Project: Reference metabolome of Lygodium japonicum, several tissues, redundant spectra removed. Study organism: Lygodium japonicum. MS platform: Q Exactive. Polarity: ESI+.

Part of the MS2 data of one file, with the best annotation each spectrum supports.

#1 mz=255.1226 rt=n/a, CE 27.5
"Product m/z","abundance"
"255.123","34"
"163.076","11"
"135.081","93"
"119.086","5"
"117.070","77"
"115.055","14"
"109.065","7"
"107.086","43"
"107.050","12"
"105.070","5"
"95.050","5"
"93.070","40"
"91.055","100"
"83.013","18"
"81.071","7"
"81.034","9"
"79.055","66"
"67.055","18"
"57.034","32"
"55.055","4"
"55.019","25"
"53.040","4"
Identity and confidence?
Composition C13H19O5+; not identified further.

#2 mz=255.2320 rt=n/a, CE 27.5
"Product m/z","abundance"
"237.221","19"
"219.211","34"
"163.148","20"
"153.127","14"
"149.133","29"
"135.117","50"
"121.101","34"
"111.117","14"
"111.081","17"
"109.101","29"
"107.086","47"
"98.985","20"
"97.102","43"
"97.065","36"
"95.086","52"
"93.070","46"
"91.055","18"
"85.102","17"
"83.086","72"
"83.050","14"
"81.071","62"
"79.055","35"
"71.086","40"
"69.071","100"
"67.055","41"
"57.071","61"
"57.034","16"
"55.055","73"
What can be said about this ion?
Composition C16H31O2+; not identified further. Likely class: Fatty Acyls.

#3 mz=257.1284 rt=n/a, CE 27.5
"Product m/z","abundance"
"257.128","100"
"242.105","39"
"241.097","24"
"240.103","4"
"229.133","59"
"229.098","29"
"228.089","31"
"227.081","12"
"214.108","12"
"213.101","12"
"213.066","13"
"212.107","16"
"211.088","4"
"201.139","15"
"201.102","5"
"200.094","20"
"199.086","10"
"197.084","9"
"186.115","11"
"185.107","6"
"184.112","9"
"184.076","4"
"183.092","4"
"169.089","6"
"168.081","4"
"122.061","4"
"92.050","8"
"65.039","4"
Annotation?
Composition C15H17N2O2+; not identified further.

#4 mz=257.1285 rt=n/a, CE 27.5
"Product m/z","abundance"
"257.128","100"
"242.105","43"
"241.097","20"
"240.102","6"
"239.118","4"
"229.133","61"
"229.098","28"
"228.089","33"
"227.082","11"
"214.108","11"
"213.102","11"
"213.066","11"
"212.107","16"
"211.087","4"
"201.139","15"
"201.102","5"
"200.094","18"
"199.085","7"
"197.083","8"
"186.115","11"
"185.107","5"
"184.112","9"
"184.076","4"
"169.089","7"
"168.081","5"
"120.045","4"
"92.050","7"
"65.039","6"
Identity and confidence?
Composition C15H17N2O2+; not identified further.

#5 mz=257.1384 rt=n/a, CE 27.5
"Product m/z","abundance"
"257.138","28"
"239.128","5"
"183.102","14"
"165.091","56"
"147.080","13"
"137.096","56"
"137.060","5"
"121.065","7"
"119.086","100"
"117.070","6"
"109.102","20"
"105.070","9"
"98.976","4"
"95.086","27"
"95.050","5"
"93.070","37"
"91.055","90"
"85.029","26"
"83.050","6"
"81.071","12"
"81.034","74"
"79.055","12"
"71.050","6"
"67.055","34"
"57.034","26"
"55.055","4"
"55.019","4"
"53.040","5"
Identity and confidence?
Composition C13H21O5+; not identified further.

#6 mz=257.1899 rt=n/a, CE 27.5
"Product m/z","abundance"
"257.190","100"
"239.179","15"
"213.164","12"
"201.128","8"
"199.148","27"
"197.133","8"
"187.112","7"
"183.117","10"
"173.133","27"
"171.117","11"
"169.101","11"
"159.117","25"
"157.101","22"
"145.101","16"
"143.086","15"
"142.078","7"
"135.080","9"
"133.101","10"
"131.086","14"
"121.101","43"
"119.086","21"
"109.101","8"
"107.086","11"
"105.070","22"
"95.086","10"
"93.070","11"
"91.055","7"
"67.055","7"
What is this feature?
Composition C18H25O+; not identified further. Likely class: Prenol lipids.

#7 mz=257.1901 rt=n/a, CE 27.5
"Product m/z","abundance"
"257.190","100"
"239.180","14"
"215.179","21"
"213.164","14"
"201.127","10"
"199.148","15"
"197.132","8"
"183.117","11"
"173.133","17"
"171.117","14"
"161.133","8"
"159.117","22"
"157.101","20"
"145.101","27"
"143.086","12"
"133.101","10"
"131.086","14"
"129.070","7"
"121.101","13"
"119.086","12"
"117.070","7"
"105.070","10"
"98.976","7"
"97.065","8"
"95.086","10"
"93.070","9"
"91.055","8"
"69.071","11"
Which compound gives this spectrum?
Composition C18H25O+; not identified further.

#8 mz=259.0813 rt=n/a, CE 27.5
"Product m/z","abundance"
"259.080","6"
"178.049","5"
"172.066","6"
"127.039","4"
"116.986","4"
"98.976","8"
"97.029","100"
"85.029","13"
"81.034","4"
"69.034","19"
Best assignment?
Composition C11H15O7+; not identified further.

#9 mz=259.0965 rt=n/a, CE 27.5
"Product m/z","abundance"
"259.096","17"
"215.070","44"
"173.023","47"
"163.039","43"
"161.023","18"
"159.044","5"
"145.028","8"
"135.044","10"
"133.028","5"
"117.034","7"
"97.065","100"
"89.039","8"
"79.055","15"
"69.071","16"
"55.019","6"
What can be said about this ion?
Composition C15H15O4+; not identified further.

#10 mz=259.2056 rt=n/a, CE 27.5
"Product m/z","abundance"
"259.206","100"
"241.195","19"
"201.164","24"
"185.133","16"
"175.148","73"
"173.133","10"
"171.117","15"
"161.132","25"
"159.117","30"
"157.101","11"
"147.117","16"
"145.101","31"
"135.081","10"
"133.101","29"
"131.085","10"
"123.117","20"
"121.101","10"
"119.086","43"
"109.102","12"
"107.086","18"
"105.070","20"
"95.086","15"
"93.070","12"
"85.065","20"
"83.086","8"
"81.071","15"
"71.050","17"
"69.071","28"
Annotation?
Composition C18H27O+; not identified further. Likely class: Prenol lipids.

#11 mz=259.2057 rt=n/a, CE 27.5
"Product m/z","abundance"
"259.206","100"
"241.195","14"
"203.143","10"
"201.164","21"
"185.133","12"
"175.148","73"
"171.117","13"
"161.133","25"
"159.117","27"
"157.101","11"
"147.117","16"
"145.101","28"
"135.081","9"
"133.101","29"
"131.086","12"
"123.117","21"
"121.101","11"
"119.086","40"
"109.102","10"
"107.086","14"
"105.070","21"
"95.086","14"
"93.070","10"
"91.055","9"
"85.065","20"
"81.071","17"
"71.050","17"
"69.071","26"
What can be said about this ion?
Composition C18H27O+; not identified further. Likely class: Prenol lipids.

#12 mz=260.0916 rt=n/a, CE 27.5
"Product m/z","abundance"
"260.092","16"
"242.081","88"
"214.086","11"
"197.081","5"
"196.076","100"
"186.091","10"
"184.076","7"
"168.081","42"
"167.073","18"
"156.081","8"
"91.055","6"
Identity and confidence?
C14H14NO4+; most likely C14H13NO4 as [M+H]+. No structure assigned.

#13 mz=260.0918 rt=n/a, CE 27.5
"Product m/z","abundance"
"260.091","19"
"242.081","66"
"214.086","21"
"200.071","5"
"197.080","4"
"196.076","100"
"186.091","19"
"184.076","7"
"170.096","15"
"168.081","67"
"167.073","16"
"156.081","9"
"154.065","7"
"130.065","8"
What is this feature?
C14H14NO4+; most likely C14H13NO4 as [M+H]+. No structure assigned.

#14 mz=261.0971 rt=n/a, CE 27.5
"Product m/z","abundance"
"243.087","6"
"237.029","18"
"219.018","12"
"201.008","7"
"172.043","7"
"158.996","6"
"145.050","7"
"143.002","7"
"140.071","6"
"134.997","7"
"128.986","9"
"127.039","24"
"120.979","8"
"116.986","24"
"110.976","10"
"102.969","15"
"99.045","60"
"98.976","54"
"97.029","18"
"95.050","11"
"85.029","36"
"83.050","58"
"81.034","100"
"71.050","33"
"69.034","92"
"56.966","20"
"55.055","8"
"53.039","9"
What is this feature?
Composition C11H17O7+; not identified further.

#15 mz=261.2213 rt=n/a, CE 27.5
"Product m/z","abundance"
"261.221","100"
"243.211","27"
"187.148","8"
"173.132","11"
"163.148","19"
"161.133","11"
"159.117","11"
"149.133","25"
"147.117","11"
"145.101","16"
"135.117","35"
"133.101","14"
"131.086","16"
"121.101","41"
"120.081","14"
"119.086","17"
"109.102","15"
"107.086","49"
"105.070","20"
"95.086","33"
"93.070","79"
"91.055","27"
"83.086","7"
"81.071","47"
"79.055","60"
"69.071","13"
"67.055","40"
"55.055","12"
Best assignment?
The ion is best explained as C18H29O+.

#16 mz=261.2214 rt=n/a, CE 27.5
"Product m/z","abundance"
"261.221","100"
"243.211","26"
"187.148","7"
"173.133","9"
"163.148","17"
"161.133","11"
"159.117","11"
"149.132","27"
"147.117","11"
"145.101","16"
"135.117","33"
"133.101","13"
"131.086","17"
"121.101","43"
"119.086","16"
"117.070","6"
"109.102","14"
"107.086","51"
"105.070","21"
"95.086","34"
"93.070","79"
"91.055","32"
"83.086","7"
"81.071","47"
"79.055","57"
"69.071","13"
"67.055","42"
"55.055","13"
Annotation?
Composition C18H29O+; not identified further.

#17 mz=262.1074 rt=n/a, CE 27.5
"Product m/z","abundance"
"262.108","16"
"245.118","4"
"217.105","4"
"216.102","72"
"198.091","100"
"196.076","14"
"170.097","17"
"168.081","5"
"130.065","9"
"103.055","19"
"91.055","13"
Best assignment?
C14H16NO4+; most likely C14H15NO4 as [M+H]+. No structure assigned.

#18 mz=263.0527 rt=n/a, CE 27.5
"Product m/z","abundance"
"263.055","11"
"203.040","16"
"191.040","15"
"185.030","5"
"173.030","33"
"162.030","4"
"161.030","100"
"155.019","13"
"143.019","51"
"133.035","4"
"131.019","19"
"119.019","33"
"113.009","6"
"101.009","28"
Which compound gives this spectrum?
No confident match or formula.

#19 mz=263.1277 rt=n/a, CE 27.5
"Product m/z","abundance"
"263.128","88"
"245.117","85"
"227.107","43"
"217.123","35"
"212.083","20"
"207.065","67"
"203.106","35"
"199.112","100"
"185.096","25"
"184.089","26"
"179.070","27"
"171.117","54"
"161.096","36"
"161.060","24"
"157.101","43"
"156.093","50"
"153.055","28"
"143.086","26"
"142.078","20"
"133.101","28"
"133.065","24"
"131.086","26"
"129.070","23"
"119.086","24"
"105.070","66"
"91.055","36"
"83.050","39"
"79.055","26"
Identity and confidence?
Composition C15H19O4+; not identified further.

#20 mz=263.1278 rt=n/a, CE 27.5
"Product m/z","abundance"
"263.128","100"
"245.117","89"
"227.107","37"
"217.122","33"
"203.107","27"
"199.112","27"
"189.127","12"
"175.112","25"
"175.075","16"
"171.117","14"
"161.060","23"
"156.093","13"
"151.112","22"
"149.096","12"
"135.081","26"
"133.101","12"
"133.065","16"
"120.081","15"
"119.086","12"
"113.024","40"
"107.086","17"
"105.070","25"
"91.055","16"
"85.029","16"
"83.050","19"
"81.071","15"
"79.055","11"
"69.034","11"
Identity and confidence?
Best formula C15H18O4 as [M+H]+; not identified further.
